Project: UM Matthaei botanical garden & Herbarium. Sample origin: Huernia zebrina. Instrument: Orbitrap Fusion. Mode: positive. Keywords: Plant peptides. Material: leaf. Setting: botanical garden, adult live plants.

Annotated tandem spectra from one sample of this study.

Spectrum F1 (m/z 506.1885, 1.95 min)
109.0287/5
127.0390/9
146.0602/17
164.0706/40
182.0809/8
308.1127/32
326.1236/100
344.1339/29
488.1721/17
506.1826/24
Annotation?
Fragments: 344.1339 C15H22NO8+, 326.1236 C15H20NO7+, 308.1127 C15H18NO6+, 182.0809 C9H12NO3+, 164.0706 C9H10NO2+, 146.0602 C9H8NO+. Likely formula C21H31NO13 ([M+H]+, ion C21H32NO13+). Confidence 0.94.

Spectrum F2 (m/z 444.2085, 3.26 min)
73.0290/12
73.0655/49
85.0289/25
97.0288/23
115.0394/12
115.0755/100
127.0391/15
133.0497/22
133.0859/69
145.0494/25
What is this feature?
Fragments: 133.0859 C6H13O3+, 133.0497 C5H9O4+, 115.0755 C6H11O2+, 97.0288 C5H5O2+, 85.0289 C4H5O2+, 73.0655 C4H9O+. Likely formula C17H30O12 ([M+NH4]+, ion C17H34NO12+). Class: Fatty Acyls. Confidence 0.98.

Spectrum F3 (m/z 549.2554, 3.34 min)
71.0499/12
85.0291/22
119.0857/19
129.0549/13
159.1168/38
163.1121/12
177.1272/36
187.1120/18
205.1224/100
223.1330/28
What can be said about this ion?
The ion is C25H41O13+. Confidence 0.99.

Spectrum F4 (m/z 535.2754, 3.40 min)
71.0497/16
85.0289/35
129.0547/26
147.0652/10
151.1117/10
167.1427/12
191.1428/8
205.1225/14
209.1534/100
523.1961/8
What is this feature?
Peaks explained: 209.1534 C13H21O2+, 205.1225 C13H17O2+, 167.1427 C11H19O+, 129.0547 C6H9O3+, 85.0289 C4H5O2+, 71.0497 C4H7O+. Likely formula C25H42O12 ([M+H]+, ion C25H43O12+). Confidence 0.93.

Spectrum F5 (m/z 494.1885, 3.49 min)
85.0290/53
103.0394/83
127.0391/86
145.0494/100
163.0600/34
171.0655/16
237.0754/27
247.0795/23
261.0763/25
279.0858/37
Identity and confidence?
Fragments: 103.0394 C4H7O3+, 85.0290 C4H5O2+. Likely formula C20H28O13 ([M+NH4]+, ion C20H32NO13+). Class: Saccharolipids. Confidence 0.99.

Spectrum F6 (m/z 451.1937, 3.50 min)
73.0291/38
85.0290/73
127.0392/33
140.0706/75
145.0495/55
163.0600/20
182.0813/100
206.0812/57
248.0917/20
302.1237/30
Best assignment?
Peaks explained: 302.1237 C13H20NO7+, 206.0812 C11H12NO3+, 182.0813 C9H12NO3+, 140.0706 C7H10NO2+, 85.0290 C4H5O2+, 73.0291 C3H5O2+. Likely formula C18H27NO11 ([M+NH4]+, ion C18H31N2O11+). Confidence 0.96.

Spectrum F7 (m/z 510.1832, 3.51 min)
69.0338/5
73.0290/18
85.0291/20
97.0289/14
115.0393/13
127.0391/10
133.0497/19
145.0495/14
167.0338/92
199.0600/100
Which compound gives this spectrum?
Fragment formulas: 199.0600 C9H11O5+, 167.0338 C8H7O4+, 133.0497 C5H9O4+, 85.0291 C4H5O2+. Level 3: related to the [M+NH4]+ ion of Primeverin, COC(=O)c1ccc(OC)cc1OC1OC(COC2OCC(O)C(O)C2O)C(O)C(O)C1O, with +O (+15.9949 Da). 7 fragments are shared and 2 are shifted. So [M+NH4]+ of C20H28O14. Reads as an extra oxygen (hydroxylated or oxidized form). The link is tentative.

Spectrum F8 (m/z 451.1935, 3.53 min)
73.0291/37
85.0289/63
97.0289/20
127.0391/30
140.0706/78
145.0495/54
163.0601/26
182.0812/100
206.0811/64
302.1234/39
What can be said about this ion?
Fragments: 302.1234 C13H20NO7+, 206.0811 C11H12NO3+, 182.0812 C9H12NO3+, 140.0706 C7H10NO2+, 85.0289 C4H5O2+, 73.0291 C3H5O2+. Likely formula C18H27NO11 ([M+NH4]+, ion C18H31N2O11+). Confidence 0.96.

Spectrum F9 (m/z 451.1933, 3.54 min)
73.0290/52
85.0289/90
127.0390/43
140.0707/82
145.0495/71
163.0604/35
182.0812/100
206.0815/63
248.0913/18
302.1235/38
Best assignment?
Main product ions: 182.0812 C9H12NO3+, 85.0289 C4H5O2+. Likely formula C18H27NO11 ([M+NH4]+, ion C18H31N2O11+). Confidence 0.95.

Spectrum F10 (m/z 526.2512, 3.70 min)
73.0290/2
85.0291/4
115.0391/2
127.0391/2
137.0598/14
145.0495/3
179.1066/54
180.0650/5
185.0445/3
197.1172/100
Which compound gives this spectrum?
Peaks explained: 197.1172 C11H17O3+, 179.1066 C11H15O2+. Likely formula C22H36O13 ([M+NH4]+, ion C22H40NO13+). Confidence 0.98.

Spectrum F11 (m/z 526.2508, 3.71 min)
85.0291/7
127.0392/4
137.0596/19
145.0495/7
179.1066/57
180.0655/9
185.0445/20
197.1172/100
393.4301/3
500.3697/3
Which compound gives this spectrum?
Fragment formulas: 197.1172 C11H17O3+, 185.0445 C8H9O5+, 180.0655 C9H10NO3+, 179.1066 C11H15O2+, 137.0596 C8H9O2+, 85.0291 C4H5O2+. Likely formula C22H36O13 ([M+NH4]+, ion C22H40NO13+). Confidence 0.96.

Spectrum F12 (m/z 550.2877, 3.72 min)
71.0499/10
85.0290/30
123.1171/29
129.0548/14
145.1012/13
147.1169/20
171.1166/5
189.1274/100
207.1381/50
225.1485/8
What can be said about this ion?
Fragments: 207.1381 C13H19O2+, 189.1274 C13H17O+. Likely formula C25H40O12 ([M+NH4]+, ion C25H44NO12+). Confidence 0.95.
